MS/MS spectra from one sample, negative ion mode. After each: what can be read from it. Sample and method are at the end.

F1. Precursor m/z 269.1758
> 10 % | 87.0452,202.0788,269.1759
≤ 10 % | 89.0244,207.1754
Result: C15H25O4-; most likely C15H26O4 as [M-H]-. No structure assigned.
Peaks: 87.0452 = C4H7O2- (C11H18O2 lost); 89.0244 = C3H5O3- (C12H20O lost); 207.1754 = C14H23O- (CH2O3 lost); 269.1759 = C15H25O4- (precursor)

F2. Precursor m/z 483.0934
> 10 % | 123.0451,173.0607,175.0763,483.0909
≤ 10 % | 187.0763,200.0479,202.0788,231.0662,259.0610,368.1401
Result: Best formula C24H20O11 as [M-H]-; not identified further.
Peaks: 123.0451 = C7H7O2-; 173.0607 = C11H9O2-; 175.0763 = C11H11O2-; 187.0763 = C12H11O2-; 200.0479 = C12H8O3-•; 231.0662 = C13H11O4-; 259.0610 = C14H11O5-; 483.0909 = C24H19O11- (precursor)

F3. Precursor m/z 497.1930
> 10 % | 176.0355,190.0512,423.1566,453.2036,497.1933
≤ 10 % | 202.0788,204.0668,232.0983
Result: Ion formula C26H29N2O8-; adduct and structure open.
Peaks: 176.0355 = C9H6NO3-; 190.0512 = C10H8NO3-; 204.0668 = C11H10NO3-; 232.0983 = C13H14NO3-; 423.1566 = C23H23N2O6- (C3H6O2 lost); 453.2036 = C25H29N2O6- (CO2 lost); 497.1933 = C26H29N2O8- (precursor)

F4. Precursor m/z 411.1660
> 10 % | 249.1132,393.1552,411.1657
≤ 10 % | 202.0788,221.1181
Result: C20H27O9-; most likely C20H28O9 as [M-H]-. No structure assigned.
Peaks: 249.1132 = C14H17O4- (C6H10O5 lost); 393.1552 = C20H25O8- (H2O lost); 411.1657 = C20H27O9- (precursor)

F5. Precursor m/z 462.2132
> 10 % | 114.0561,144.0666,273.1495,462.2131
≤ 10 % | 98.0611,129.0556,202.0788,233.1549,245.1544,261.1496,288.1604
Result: Best ion formula, uncertain: C24H32NO8-.
Possible structures for C24H33NO8 [M-H]- (probability): 20% C=C1CC(OC(=O)C(CO)CN2CCCC2C(=O)O)C2C(C)C(=O)OC2C2C(=C)C(O)CC12; 80% something else
Peaks: 98.0611 = C5H8NO-; 114.0561 = C5H8NO2-; 129.0556 = C6H9O3-; 144.0666 = C6H10NO3-; 233.1549 = C15H21O2-; 245.1544 = C16H21O2-; 261.1496 = C16H21O3-; 273.1495 = C17H21O3- (C7H11NO5 lost); 288.1604 = C17H22NO3- (C7H10O5 lost); 462.2131 = C24H32NO8- (precursor)

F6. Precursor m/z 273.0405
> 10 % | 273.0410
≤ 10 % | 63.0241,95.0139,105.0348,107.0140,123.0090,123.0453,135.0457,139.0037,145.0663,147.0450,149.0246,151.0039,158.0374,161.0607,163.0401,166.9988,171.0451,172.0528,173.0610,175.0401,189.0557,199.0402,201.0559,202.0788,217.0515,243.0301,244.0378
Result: Ion formula C14H9O6-; adduct and structure open.
Peaks: 63.0241 = C5H3-; 95.0139 = C5H3O2- (C9H6O4 lost); 105.0348 = C7H5O- (C7H4O5 lost); 149.0246 = C8H5O3- (C6H4O3 lost); 158.0374 = C10H6O2-•; 171.0451 = C11H7O2- (C3H2O4 lost); 172.0528 = C11H8O2-•; 173.0610 = C11H9O2- (C3O4 lost); 175.0401 = C10H7O3- (C4H2O3 lost); 189.0557 = C11H9O3- (C3O3 lost); 199.0402 = C12H7O3- (C2H2O3 lost); 201.0559 = C12H9O3- (C2O3 lost); 217.0515 = C12H9O4- (C2O2 lost); 243.0301 = C13H7O5- (CH2O lost); 244.0378 = C13H8O5-•; 273.0410 = C14H9O6- (precursor)

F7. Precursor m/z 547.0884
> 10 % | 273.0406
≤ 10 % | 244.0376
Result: Ion formula C28H19O12-; adduct and structure open.
Peaks: 273.0406 = C14H9O6-

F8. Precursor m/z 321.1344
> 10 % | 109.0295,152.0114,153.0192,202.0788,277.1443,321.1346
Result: C17H21O6-; most likely C17H22O6 as [M-H]-. No structure assigned.
Possible structures for C17H22O6 [M-H]- (probability): 19% CC1(O)CCC(C2(C)Cc3c(O)ccc(C(=O)O)c3O2)CC1O; 7% CC1(C)COC(C)(CC2(C)OC(=O)c3c(O)cccc3O2)OC1; 6% 3,4-di(pentanoyloxy)benzoic acid, CCCCC(=O)Oc1ccc(C(=O)O)cc1OC(=O)CCCC; 68% something else
Peaks: 109.0295 = C6H5O2-; 152.0114 = C7H4O4-•; 153.0192 = C7H5O4- (C10H16O2 lost); 277.1443 = C16H21O4- (CO2 lost); 321.1346 = C17H21O6- (precursor)

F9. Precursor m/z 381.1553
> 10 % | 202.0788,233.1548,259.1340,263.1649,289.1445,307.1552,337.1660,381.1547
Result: Ion formula C19H25O8-; adduct and structure open.
Peaks: 233.1548 = C15H21O2- (C4H4O6 lost); 259.1340 = C16H19O3- (C3H6O5 lost); 263.1649 = C16H23O3- (C3H2O5 lost); 289.1445 = C17H21O4- (C2H4O4 lost); 307.1552 = C17H23O5- (C2H2O3 lost); 337.1660 = C18H25O6- (CO2 lost); 381.1547 = C19H25O8- (precursor)

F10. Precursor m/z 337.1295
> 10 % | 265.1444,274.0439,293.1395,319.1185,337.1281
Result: C17H21O7-; most likely C17H22O7 as [M-H]-. No structure assigned.
Peaks: 265.1444 = C15H21O4- (C2O3 lost); 293.1395 = C16H21O5- (CO2 lost); 319.1185 = C17H19O6- (H2O lost); 337.1281 = C17H21O7- (precursor)

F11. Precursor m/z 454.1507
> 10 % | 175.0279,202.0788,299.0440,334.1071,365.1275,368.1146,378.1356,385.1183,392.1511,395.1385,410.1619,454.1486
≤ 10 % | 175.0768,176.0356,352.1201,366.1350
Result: C24H24NO8-; most likely C24H25NO8 as [M-H]-. No structure assigned.
Peaks: 175.0279 = C9H5NO3-•; 175.0768 = C11H11O2-; 176.0356 = C9H6NO3-; 299.0440 = C15H9NO6-•; 352.1201 = C20H18NO5- (C4H6O3 lost); 365.1275 = C21H19NO5-•; 366.1350 = C21H20NO5- (C3H4O3 lost); 368.1146 = C20H18NO6- (C4H6O2 lost); 378.1356 = C22H20NO5- (C2H4O3 lost); 392.1511 = C23H22NO5- (CH2O3 lost); 395.1385 = C22H21NO6-•; 410.1619 = C23H24NO6- (CO2 lost); 454.1486 = C24H24NO8- (precursor)

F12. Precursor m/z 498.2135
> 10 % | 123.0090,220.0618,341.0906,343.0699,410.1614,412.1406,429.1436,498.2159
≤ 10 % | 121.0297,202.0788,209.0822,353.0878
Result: Best ion formula, uncertain: C27H32NO8-.
Possible structures for C27H33NO8 [M-H]- (probability): 16% COC(=O)C1C(=O)C2=C(CC1C)NC(C)=C(C(=O)OC1CCCC1)C2c1cc(OC)c(O)c(OC)c1; 84% something else
Peaks: 121.0297 = C7H5O2-; 209.0822 = C11H13O4-; 220.0618 = C11H10NO4-; 341.0906 = C18H15NO6-•; 343.0699 = C17H13NO7-•; 410.1614 = C23H24NO6- (C4H8O2 lost); 412.1406 = C22H22NO7- (C5H10O lost); 429.1436 = C22H23NO8-•; 498.2159 = C27H32NO8- (precursor)

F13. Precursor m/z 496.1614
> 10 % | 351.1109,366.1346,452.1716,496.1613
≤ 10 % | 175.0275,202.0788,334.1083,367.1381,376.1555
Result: C26H26NO9-; most likely C26H27NO9 as [M-H]-. No structure assigned.
Peaks: 334.1083 = C20H16NO4- (C6H10O5 lost); 351.1109 = C20H17NO5-•; 366.1346 = C21H20NO5- (C5H6O4 lost); 376.1555 = C23H22NO4- (C3H4O5 lost); 452.1716 = C25H26NO7- (CO2 lost); 496.1613 = C26H26NO9- (precursor)

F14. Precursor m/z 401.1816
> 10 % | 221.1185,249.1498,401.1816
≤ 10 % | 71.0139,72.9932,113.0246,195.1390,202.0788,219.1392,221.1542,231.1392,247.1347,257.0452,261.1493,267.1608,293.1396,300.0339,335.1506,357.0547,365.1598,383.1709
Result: C19H29O9-; most likely C19H30O9 as [M-H]-. No structure assigned.
Peaks: 71.0139 = C3H3O2-; 72.9932 = C2HO3-; 113.0246 = C5H5O3-; 195.1390 = C12H19O2-; 219.1392 = C14H19O2- (C5H10O7 lost); 221.1185 = C13H17O3- (C6H12O6 lost); 221.1542 = C14H21O2- (C5H8O7 lost); 231.1392 = C15H19O2- (C4H10O7 lost); 247.1347 = C15H19O3- (C4H10O6 lost); 249.1498 = C15H21O3- (C4H8O6 lost); 261.1493 = C16H21O3- (C3H8O6 lost); 267.1608 = C15H23O4- (C4H6O5 lost); 293.1396 = C16H21O5- (C3H8O4 lost); 335.1506 = C18H23O6- (CH6O3 lost); 365.1598 = C19H25O7- (2 H2O lost); 383.1709 = C19H27O8- (H2O lost); 401.1816 = C19H29O9- (precursor)

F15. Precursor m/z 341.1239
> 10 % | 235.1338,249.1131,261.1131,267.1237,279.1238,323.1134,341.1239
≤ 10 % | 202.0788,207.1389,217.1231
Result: C16H21O8-; most likely C16H22O8 as [M-H]-. No structure assigned. Likely class: Carboxylic acids and derivatives.
Possible structures for C16H22O8 [M-H]- (probability): 30% O=C(O)C1CCCCC1(C(=O)O)C1(C(=O)O)CCCCC1C(=O)O; 14% O=C(O)C1CCC(C2CCC(C(=O)O)C(C(=O)O)C2)CC1C(=O)O; 8% O=C(O)C1CCCC(C2CCCC(C(=O)O)C2C(=O)O)C1C(=O)O; 6% O=C(O)C1CCC(C2CCCC(C(=O)O)C2C(=O)O)CC1C(=O)O; 5% Veranisatin A, COCC1(O)C2CC3(C(C)CCC3(O)C13COC3=O)C(O)C(=O)O2; 37% something else
Peaks: 207.1389 = C13H19O2- (C3H2O6 lost); 217.1231 = C14H17O2- (C2H4O6 lost); 235.1338 = C14H19O3- (C2H2O5 lost); 249.1131 = C14H17O4- (C2H4O4 lost); 261.1131 = C15H17O4- (CH4O4 lost); 267.1237 = C14H19O5- (C2H2O3 lost); 279.1238 = C15H19O5- (CH2O3 lost); 323.1134 = C16H19O7- (H2O lost); 341.1239 = C16H21O8- (precursor)

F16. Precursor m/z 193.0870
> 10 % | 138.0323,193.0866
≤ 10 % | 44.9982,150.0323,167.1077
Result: C11H13O3-; most likely C11H14O3 as [M-H]-. No structure assigned.
Possible structures for C11H14O3 [M-H]- (probability): 15% 5-pent-4-enylbenzene-1,2,3-triol, C=CCCCc1cc(O)c(O)c(O)c1; 85% something else
Peaks: 44.9982 = CHO2- (C10H12O lost); 138.0323 = C7H6O3-•; 150.0323 = C8H6O3-•; 193.0866 = C11H13O3- (precursor)

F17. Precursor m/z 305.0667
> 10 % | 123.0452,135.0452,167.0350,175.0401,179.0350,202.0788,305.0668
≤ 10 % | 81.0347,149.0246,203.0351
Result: Ion formula C15H13O7-; adduct and structure open.
Peaks: 81.0347 = C5H5O-; 123.0452 = C7H7O2- (C8H6O5 lost); 135.0452 = C8H7O2- (C7H6O5 lost); 149.0246 = C8H5O3- (C7H8O4 lost); 167.0350 = C8H7O4- (C7H6O3 lost); 175.0401 = C10H7O3- (C5H6O4 lost); 179.0350 = C9H7O4- (C6H6O3 lost); 203.0351 = C11H7O4- (C4H6O3 lost); 305.0668 = C15H13O7- (precursor)

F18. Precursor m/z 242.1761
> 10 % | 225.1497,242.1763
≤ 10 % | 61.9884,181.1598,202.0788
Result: Ion formula C13H24NO3-; adduct and structure open.
Peaks: 181.1598 = C12H21O- (CH3NO2 lost); 225.1497 = C13H21O3- (NH3 lost); 242.1763 = C13H24NO3- (precursor)

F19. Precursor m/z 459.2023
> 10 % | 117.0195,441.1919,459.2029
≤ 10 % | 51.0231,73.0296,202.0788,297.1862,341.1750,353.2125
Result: C25H31O8-; most likely C25H32O8 as [M-H]-. No structure assigned. Likely class: Steroids and steroid derivatives.
Possible structures for C25H32O8 [M-H]- (probability): 29% CC12C=CC(=O)C=C1CCC1C2C(O)CC2(C)C1CCC2(OC(=O)CCC(=O)O)C(=O)CO; 11% Prednisolone hemisuccinate, CC12C=CC(=O)C=C1CCC1C2C(O)CC2(C)C1CCC2(O)C(=O)COC(=O)CCC(=O)O; 60% something else
Peaks: 51.0231 = C4H3-; 73.0296 = C3H5O2-; 117.0195 = C4H5O4-; 297.1862 = C20H25O2- (C5H6O6 lost); 341.1750 = C21H25O4- (C4H6O4 lost); 353.2125 = C23H29O3- (C2H2O5 lost); 441.1919 = C25H29O7- (H2O lost); 459.2029 = C25H31O8- (precursor)

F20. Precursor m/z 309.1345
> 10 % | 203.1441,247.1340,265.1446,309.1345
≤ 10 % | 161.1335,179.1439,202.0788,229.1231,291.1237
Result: Ion formula C16H21O6-; adduct and structure open.
Peaks: 203.1441 = C14H19O- (C2H2O5 lost); 247.1340 = C15H19O3- (CH2O3 lost); 265.1446 = C15H21O4- (CO2 lost); 291.1237 = C16H19O5- (H2O lost); 309.1345 = C16H21O6- (precursor)
